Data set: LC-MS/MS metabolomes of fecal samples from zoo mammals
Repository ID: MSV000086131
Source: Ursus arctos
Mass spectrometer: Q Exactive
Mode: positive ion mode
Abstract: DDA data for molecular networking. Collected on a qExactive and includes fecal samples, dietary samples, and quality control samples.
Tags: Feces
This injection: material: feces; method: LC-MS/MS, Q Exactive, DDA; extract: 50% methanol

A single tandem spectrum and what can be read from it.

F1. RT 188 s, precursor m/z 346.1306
strong (>30%): 130.050 [C5H8NO3+]
medium (5-30%): 84.044 [C4H6NO+] 88.039 [C3H6NO2+] 91.054 [C7H7+] 107.085 [C8H11+] 119.086 [C9H11+] 122.027 [C3H8NO2S+] 137.096 [C9H13O+] 147.080 [C10H11O+] 164.038 [C5H10NO3S+] 165.091 [C10H13O2+] 177.073 [C11H13S+] 187.144 195.084 [C11H15OS+] 197.063 [C10H13O2S+] 209.100 [C12H17OS+] 223.079 [C12H15O2S+] 240.105 [C12H18NO2S+] 241.089 [C12H17O3S+] 254.120 [C13H20NO2S+ (loss of C2H4O4)] 282.115 [C14H20NO3S+ (loss of CH2O2 + H2O)]
weak (<5%): 153.073 [C9H13S+]

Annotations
F1 (346.1306): C15H24NO6S+; most likely C15H23NO6S as [M+H]+. No structure assigned. Likely class: Carboxylic acids and derivatives.
